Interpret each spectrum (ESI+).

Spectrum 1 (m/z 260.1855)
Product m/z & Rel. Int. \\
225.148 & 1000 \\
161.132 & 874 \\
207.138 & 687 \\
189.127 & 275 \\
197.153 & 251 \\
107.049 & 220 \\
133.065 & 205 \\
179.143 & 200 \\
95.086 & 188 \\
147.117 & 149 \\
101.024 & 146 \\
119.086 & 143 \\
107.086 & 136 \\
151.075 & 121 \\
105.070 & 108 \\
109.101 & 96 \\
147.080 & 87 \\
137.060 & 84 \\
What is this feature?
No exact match. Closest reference: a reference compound, CCCCCCC(O)CC=CC(=O)O ([M+CH3CN+H]+ 242.1751), shifted by +18.0106 (+H2O). That gives C13H26NO4+. The link is tentative. RT 4.0 min.
Peak assignments: 225.148 C13H21O3+ loss of H2O + NH3 | 207.138 C13H19O2+ loss of 2 H2O + NH3 | 197.153 C12H21O2+ loss of CH5NO2 | 189.127 C13H17O+ loss of H9NO3 | 179.143 C12H19O+ loss of CH7NO3 | 161.132 C12H17+ loss of CH9NO4 | 147.117 C11H15+ | 147.080 C10H11O+ | 137.060 C8H9O2+ | 133.065 C9H9O+ | 119.086 C9H11+ | 109.101 C8H13+ | 107.086 C8H11+ | 107.049 C7H7O+ | 105.070 C8H9+ | 95.086 C7H11+

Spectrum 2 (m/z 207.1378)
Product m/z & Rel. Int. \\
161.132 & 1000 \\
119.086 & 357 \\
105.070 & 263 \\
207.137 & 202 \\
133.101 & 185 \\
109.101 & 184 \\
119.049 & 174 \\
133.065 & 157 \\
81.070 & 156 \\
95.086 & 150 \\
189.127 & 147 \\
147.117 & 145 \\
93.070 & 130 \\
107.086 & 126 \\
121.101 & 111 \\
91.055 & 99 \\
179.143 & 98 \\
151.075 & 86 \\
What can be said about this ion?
Composition C13H19O2+; not identified further. Estimated probability 1.00. RT 4.0 min.
Peak assignments: 207.137 C13H19O2+ (precursor) | 189.127 C13H17O+ loss of H2O | 179.143 C12H19O+ loss of CO | 161.132 C12H17+ loss of CH2O2 | 151.075 C9H11O2+ loss of C4H8 | 147.117 C11H15+ loss of C2H4O2 | 133.101 C10H13+ loss of C3H6O2 | 133.065 C9H9O+ loss of C4H10O | 121.101 C9H13+ loss of C4H6O2 | 119.086 C9H11+ loss of C4H8O2 | 119.049 C8H7O+ loss of C5H12O | 109.101 C8H13+ loss of C5H6O2 | 107.086 C8H11+ | 105.070 C8H9+ | 95.086 C7H11+ | 93.070 C7H9+ | 91.055 C7H7+ | 81.070 C6H9+

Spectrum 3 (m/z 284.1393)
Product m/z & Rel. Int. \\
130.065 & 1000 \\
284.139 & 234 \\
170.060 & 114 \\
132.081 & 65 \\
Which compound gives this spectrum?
Putatively cyclo(L-Trp-L-Pro) (C16H17N3O2, [M+H]+): O=C1C(Cc2c[nH]c3ccccc23)NC(=O)C2CCCN12. Belongs to Organic acids and derivatives / Carboxylic acids and derivatives. RT 4.1 min.
Peak assignments: 284.139 C16H18N3O2+ (precursor) | 170.060 C11H8NO+ | 132.081 C9H10N+ | 130.065 C9H8N+ indolylmethyl (quinolinium)

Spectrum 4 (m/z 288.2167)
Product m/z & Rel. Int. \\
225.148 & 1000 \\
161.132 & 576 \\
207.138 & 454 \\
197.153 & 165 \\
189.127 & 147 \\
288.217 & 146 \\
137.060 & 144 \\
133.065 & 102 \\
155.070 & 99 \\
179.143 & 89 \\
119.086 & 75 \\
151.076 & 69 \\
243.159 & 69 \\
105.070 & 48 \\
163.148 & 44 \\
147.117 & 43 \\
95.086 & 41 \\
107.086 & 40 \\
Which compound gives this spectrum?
Composition C15H30NO4+; not identified further. Estimated probability 0.97. RT 4.1 min.
Peak assignments: 288.217 C15H30NO4+ (precursor) | 243.159 C13H23O4+ loss of C2H7N | 225.148 C13H21O3+ loss of C2H9NO | 207.138 C13H19O2+ loss of C2H11NO2 | 197.153 C12H21O2+ loss of C3H9NO2 | 189.127 C13H17O+ loss of C2H13NO3 | 179.143 C12H19O+ | 163.148 C12H19+ | 161.132 C12H17+ | 155.070 C8H11O3+ | 151.076 C9H11O2+ | 147.117 C11H15+ | 137.060 C8H9O2+ | 133.065 C9H9O+ | 119.086 C9H11+ | 107.086 C8H11+ | 105.070 C8H9+ | 95.086 C7H11+

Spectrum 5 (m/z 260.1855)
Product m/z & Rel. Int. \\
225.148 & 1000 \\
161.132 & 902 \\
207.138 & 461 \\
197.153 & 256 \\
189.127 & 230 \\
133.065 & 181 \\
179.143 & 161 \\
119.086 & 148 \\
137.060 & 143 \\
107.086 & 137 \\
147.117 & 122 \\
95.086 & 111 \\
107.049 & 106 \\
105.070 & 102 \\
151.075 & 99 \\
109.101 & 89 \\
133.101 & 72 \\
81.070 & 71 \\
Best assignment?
Level 3: related to the [M+CH3CN+H]+ ion of a known compound, CCCCCCC(O)CC=CC(=O)O, with +H2O (+18.0106 Da). Ion formula C13H26NO4+. The scaffold is a hypothesis. RT 4.1 min.
Peak assignments: 225.148 C13H21O3+ loss of H2O + NH3 | 207.138 C13H19O2+ loss of 2 H2O + NH3 | 197.153 C12H21O2+ loss of CH5NO2 | 189.127 C13H17O+ loss of H9NO3 | 179.143 C12H19O+ loss of CH7NO3 | 161.132 C12H17+ loss of CH9NO4 | 147.117 C11H15+ | 137.060 C8H9O2+ | 133.101 C10H13+ | 133.065 C9H9O+ | 119.086 C9H11+ | 109.101 C8H13+ | 107.086 C8H11+ | 107.049 C7H7O+ | 105.070 C8H9+ | 95.086 C7H11+ | 81.070 C6H9+

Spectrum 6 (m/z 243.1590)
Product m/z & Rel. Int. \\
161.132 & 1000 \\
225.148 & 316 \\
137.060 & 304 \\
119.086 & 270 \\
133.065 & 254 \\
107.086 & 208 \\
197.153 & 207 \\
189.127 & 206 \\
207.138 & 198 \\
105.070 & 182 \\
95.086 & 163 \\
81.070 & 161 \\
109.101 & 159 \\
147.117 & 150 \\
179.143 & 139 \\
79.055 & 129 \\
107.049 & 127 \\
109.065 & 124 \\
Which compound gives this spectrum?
Ion C13H23O4+, likely [M+H]+ of C13H22O4; structure open. Estimated probability 0.91. RT 4.1 min.
Peak assignments: 225.148 C13H21O3+ loss of H2O | 207.138 C13H19O2+ loss of 2 H2O | 197.153 C12H21O2+ loss of CH2O2 | 189.127 C13H17O+ loss of 3 H2O | 179.143 C12H19O+ loss of CH2O2 + H2O | 161.132 C12H17+ loss of CH6O4 | 147.117 C11H15+ loss of C2H8O4 | 133.065 C9H9O+ | 119.086 C9H11+ | 109.101 C8H13+ | 109.065 C7H9O+ | 107.086 C8H11+ | 107.049 C7H7O+ | 105.070 C8H9+ | 95.086 C7H11+ | 81.070 C6H9+ | 79.055 C6H7+

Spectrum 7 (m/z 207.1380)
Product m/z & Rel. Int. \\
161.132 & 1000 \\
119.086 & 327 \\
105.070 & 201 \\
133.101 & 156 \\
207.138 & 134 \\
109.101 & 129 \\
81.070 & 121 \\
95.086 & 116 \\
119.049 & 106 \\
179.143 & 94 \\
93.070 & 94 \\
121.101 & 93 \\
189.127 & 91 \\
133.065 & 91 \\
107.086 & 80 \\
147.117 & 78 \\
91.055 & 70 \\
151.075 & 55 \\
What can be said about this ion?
Composition C13H19O2+; not identified further. Estimated probability 1.00. RT 4.1 min.
Peak assignments: 207.138 C13H19O2+ (precursor) | 189.127 C13H17O+ loss of H2O | 179.143 C12H19O+ loss of CO | 161.132 C12H17+ loss of CH2O2 | 151.075 C9H11O2+ loss of C4H8 | 147.117 C11H15+ loss of C2H4O2 | 133.101 C10H13+ loss of C3H6O2 | 133.065 C9H9O+ loss of C4H10O | 121.101 C9H13+ loss of C4H6O2 | 119.086 C9H11+ loss of C4H8O2 | 119.049 C8H7O+ loss of C5H12O | 109.101 C8H13+ loss of C5H6O2 | 107.086 C8H11+ | 105.070 C8H9+ | 95.086 C7H11+ | 93.070 C7H9+ | 91.055 C7H7+ | 81.070 C6H9+

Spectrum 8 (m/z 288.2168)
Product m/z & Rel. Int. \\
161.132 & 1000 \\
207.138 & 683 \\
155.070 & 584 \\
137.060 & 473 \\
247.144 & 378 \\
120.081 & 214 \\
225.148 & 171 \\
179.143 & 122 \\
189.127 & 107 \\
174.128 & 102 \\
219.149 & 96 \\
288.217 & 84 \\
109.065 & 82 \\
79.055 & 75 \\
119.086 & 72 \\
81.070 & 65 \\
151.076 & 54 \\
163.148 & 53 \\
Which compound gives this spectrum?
Composition C15H30NO4+; not identified further. Estimated probability 0.94. RT 4.2 min.
Peak assignments: 288.217 C15H30NO4+ (precursor) | 225.148 C13H21O3+ loss of C2H9NO | 207.138 C13H19O2+ loss of C2H11NO2 | 189.127 C13H17O+ loss of C2H13NO3 | 179.143 C12H19O+ | 174.128 C12H16N+ | 163.148 C12H19+ | 161.132 C12H17+ | 155.070 C8H11O3+ | 151.076 C9H11O2+ | 137.060 C8H9O2+ | 119.086 C9H11+ | 109.065 C7H9O+ | 81.070 C6H9+ | 79.055 C6H7+

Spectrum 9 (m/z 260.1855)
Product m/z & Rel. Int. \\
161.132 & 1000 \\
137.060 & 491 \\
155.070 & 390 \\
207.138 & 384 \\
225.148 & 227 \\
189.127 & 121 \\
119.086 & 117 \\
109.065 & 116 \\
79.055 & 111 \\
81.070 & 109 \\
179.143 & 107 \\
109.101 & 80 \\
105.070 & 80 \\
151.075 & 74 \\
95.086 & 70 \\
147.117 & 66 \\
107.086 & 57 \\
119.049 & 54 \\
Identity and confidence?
Ion C13H26NO4+, likely [M+NH4]+ of C13H22O4; structure open. Estimated probability 0.95. RT 4.2 min.
Peak assignments: 225.148 C13H21O3+ loss of H2O + NH3 | 207.138 C13H19O2+ loss of 2 H2O + NH3 | 189.127 C13H17O+ loss of H9NO3 | 179.143 C12H19O+ loss of CH7NO3 | 161.132 C12H17+ loss of CH9NO4 | 147.117 C11H15+ | 137.060 C8H9O2+ | 119.086 C9H11+ | 119.049 C8H7O+ | 109.101 C8H13+ | 109.065 C7H9O+ | 107.086 C8H11+ | 105.070 C8H9+ | 95.086 C7H11+ | 81.070 C6H9+ | 79.055 C6H7+

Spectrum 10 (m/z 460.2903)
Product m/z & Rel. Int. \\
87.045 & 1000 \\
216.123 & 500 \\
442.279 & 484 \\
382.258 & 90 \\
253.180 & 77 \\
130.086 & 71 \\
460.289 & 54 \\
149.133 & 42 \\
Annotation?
Ion C23H42NO8+, likely [M+H]+ of C23H41NO8; structure open. Estimated probability 0.83. RT 4.2 min.
Peak assignments: 460.289 C23H42NO8+ (precursor) | 442.279 C23H40NO7+ loss of H2O | 382.258 C21H36NO5+ loss of C2H6O3 | 253.180 C15H25O3+ | 216.123 C10H18NO4+ | 149.133 C11H17+ | 130.086 C6H12NO2+ | 87.045 C4H7O2+

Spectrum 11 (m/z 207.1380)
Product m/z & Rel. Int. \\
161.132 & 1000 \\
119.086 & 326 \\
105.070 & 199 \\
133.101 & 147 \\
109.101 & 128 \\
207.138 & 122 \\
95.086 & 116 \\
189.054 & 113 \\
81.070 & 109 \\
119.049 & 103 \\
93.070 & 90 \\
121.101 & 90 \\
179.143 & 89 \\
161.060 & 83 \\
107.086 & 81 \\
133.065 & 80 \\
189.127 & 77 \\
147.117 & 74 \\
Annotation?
Composition C13H19O2+; not identified further. Estimated probability 1.00. RT 4.2 min.
Peak assignments: 207.138 C13H19O2+ (precursor) | 189.127 C13H17O+ loss of H2O | 179.143 C12H19O+ loss of CO | 161.132 C12H17+ loss of CH2O2 | 147.117 C11H15+ loss of C2H4O2 | 133.101 C10H13+ loss of C3H6O2 | 133.065 C9H9O+ loss of C4H10O | 121.101 C9H13+ loss of C4H6O2 | 119.086 C9H11+ loss of C4H8O2 | 119.049 C8H7O+ loss of C5H12O | 109.101 C8H13+ loss of C5H6O2 | 107.086 C8H11+ | 105.070 C8H9+ | 95.086 C7H11+ | 93.070 C7H9+ | 81.070 C6H9+

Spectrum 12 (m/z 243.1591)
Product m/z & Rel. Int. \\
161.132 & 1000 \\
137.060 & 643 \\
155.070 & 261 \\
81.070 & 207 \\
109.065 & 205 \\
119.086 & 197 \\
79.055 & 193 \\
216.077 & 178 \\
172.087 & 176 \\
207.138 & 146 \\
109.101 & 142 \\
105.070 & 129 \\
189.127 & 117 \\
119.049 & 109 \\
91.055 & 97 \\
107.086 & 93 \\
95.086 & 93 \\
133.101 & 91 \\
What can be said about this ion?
Ion C13H23O4+, likely [M+H]+ of C13H22O4; structure open. Estimated probability 0.92. RT 4.2 min.
Peak assignments: 207.138 C13H19O2+ loss of 2 H2O | 189.127 C13H17O+ loss of 3 H2O | 161.132 C12H17+ loss of CH6O4 | 155.070 C8H11O3+ loss of C5H12O | 133.101 C10H13+ | 119.086 C9H11+ | 119.049 C8H7O+ | 109.101 C8H13+ | 109.065 C7H9O+ | 107.086 C8H11+ | 105.070 C8H9+ | 95.086 C7H11+ | 91.055 C7H7+ | 81.070 C6H9+ | 79.055 C6H7+

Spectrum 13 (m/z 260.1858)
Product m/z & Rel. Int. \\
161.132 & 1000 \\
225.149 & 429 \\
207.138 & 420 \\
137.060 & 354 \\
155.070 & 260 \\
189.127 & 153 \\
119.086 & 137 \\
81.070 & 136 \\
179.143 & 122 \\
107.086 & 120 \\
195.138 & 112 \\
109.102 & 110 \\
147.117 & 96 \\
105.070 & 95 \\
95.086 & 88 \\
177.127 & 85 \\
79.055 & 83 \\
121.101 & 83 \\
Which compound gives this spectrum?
Composition C13H26NO4+; not identified further. Estimated probability 1.00. RT 4.3 min.
Peak assignments: 225.149 C13H21O3+ loss of H2O + NH3 | 207.138 C13H19O2+ loss of 2 H2O + NH3 | 195.138 C12H19O2+ loss of CH7NO2 | 189.127 C13H17O+ loss of H9NO3 | 179.143 C12H19O+ loss of CH7NO3 | 177.127 C12H17O+ loss of CH9NO3 | 161.132 C12H17+ loss of CH9NO4 | 147.117 C11H15+ | 137.060 C8H9O2+ | 121.101 C9H13+ | 119.086 C9H11+ | 109.102 C8H13+ | 107.086 C8H11+ | 105.070 C8H9+ | 95.086 C7H11+ | 81.070 C6H9+ | 79.055 C6H7+

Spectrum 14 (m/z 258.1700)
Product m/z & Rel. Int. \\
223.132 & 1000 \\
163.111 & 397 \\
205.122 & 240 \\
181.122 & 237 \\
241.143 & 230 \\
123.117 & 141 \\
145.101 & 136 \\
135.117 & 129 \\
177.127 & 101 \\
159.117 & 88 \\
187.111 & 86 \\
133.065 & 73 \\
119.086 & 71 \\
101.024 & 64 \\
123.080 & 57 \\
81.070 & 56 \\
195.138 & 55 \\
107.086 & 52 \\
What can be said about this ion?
Ion C13H24NO4+, likely [M+NH4]+ of C13H20O4; structure open. Estimated probability 0.99. RT 4.4 min.
Peak assignments: 241.143 C13H21O4+ loss of NH3 | 223.132 C13H19O3+ loss of H2O + NH3 | 205.122 C13H17O2+ loss of 2 H2O + NH3 | 195.138 C12H19O2+ loss of CH5NO2 | 187.111 C13H15O+ loss of H9NO3 | 181.122 C11H17O2+ loss of C2H7NO2 | 177.127 C12H17O+ loss of CH7NO3 | 163.111 C11H15O+ loss of C2H9NO3 | 159.117 C12H15+ loss of CH9NO4 | 145.101 C11H13+ | 135.117 C10H15+ | 133.065 C9H9O+ | 123.117 C9H15+ | 123.080 C8H11O+ | 119.086 C9H11+ | 107.086 C8H11+ | 101.024 C4H5O3+ | 81.070 C6H9+

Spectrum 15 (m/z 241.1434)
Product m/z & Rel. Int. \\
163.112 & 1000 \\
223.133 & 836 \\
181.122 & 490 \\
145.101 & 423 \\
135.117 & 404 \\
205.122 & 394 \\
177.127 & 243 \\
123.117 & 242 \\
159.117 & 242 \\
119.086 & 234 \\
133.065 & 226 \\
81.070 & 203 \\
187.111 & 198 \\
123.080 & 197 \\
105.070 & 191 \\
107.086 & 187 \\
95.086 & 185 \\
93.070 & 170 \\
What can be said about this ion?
Composition C13H21O4+; not identified further. Estimated probability 1.00. RT 4.4 min.
Peak assignments: 223.133 C13H19O3+ loss of H2O | 205.122 C13H17O2+ loss of 2 H2O | 187.111 C13H15O+ loss of 3 H2O | 181.122 C11H17O2+ loss of C2H4O2 | 177.127 C12H17O+ loss of CH2O2 + H2O | 163.112 C11H15O+ loss of C2H6O3 | 159.117 C12H15+ loss of CH6O4 | 145.101 C11H13+ loss of C2H8O4 | 135.117 C10H15+ | 123.117 C9H15+ | 123.080 C8H11O+ | 119.086 C9H11+ | 107.086 C8H11+ | 105.070 C8H9+ | 95.086 C7H11+ | 93.070 C7H9+ | 81.070 C6H9+

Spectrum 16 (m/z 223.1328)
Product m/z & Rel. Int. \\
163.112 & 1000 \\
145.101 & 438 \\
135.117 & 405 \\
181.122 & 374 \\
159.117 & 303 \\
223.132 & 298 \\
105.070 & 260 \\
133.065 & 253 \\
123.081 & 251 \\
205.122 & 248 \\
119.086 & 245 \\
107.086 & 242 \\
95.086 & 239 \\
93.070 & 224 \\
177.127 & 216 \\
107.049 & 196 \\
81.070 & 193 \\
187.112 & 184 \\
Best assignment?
Composition C13H19O3+; not identified further. Estimated probability 1.00. RT 4.4 min.
Peak assignments: 223.132 C13H19O3+ (precursor) | 205.122 C13H17O2+ loss of H2O | 187.112 C13H15O+ loss of 2 H2O | 181.122 C11H17O2+ loss of C2H2O | 177.127 C12H17O+ loss of CH2O2 | 163.112 C11H15O+ loss of C2H4O2 | 159.117 C12H15+ loss of CH2O2 + H2O | 145.101 C11H13+ loss of C2H6O3 | 135.117 C10H15+ loss of C3H4O3 | 133.065 C9H9O+ loss of C4H10O2 | 123.081 C8H11O+ | 119.086 C9H11+ | 107.086 C8H11+ | 107.049 C7H7O+ | 105.070 C8H9+ | 95.086 C7H11+ | 93.070 C7H9+ | 81.070 C6H9+

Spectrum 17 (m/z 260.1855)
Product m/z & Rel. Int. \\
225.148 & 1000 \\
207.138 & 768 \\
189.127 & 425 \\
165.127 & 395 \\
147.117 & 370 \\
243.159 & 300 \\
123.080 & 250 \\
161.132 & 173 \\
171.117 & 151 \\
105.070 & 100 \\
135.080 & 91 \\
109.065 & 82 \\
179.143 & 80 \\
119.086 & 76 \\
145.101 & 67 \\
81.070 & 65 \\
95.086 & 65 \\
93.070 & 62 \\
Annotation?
Composition C13H26NO4+; not identified further. Estimated probability 1.00. RT 4.5 min.
Peak assignments: 243.159 C13H23O4+ loss of NH3 | 225.148 C13H21O3+ loss of H2O + NH3 | 207.138 C13H19O2+ loss of 2 H2O + NH3 | 189.127 C13H17O+ loss of H9NO3 | 179.143 C12H19O+ loss of CH7NO3 | 171.117 C13H15+ loss of H11NO4 | 165.127 C11H17O+ loss of C2H9NO3 | 161.132 C12H17+ loss of CH9NO4 | 147.117 C11H15+ | 145.101 C11H13+ | 135.080 C9H11O+ | 123.080 C8H11O+ | 119.086 C9H11+ | 109.065 C7H9O+ | 105.070 C8H9+ | 95.086 C7H11+ | 93.070 C7H9+ | 81.070 C6H9+

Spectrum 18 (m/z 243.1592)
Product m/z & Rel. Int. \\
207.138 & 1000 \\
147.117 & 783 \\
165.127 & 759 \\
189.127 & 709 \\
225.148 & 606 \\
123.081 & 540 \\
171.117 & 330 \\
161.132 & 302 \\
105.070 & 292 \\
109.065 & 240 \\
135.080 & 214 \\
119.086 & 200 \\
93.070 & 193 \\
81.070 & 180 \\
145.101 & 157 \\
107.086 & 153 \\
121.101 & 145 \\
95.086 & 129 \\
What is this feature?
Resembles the [M+H]+ spectrum of FA 13:1;O3 (m/z 261.1697); the precursor differs by -H2O. That gives C13H23O4+. Treat the relationship as a lead only. Co-elutes with scan 17, which gives this ion as a fragment: possibly formed in the source. RT 4.5 min.
Peak assignments: 225.148 C13H21O3+ loss of H2O | 207.138 C13H19O2+ loss of 2 H2O | 189.127 C13H17O+ loss of 3 H2O | 171.117 C13H15+ loss of H8O4 | 165.127 C11H17O+ loss of C2H6O3 | 161.132 C12H17+ loss of CH6O4 | 147.117 C11H15+ loss of C2H8O4 | 145.101 C11H13+ loss of C2H10O4 | 123.081 C8H11O+ | 119.086 C9H11+ | 109.065 C7H9O+ | 107.086 C8H11+ | 105.070 C8H9+ | 95.086 C7H11+ | 93.070 C7H9+ | 81.070 C6H9+

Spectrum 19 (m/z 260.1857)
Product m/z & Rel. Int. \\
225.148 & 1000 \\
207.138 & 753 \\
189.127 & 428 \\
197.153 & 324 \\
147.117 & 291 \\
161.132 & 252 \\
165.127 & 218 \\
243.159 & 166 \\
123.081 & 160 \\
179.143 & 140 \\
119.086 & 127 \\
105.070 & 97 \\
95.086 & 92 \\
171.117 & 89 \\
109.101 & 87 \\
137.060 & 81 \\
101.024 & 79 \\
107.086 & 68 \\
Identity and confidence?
Composition C13H26NO4+; not identified further. Estimated probability 1.00. RT 4.6 min.
Peak assignments: 243.159 C13H23O4+ loss of NH3 | 225.148 C13H21O3+ loss of H2O + NH3 | 207.138 C13H19O2+ loss of 2 H2O + NH3 | 197.153 C12H21O2+ loss of CH5NO2 | 189.127 C13H17O+ loss of H9NO3 | 179.143 C12H19O+ loss of CH7NO3 | 171.117 C13H15+ loss of H11NO4 | 165.127 C11H17O+ loss of C2H9NO3 | 161.132 C12H17+ loss of CH9NO4 | 147.117 C11H15+ | 137.060 C8H9O2+ | 123.081 C8H11O+ | 119.086 C9H11+ | 109.101 C8H13+ | 107.086 C8H11+ | 105.070 C8H9+ | 101.024 C4H5O3+ | 95.086 C7H11+

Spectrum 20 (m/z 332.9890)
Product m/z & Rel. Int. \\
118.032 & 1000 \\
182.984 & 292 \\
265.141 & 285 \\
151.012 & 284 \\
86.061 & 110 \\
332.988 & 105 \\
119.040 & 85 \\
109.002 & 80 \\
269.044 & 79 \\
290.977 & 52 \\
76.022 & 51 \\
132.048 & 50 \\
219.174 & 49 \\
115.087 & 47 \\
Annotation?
Unknown. RT 4.6 min.

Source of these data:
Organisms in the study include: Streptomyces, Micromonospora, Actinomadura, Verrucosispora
Instrument: Q Exactive
Run details: strain: PTE-040; method: Q Exactive, C18, positive mode; material: bacterial culture crude extract; medium: medium A1; time: 7 days; extract: ethyl acetate
Data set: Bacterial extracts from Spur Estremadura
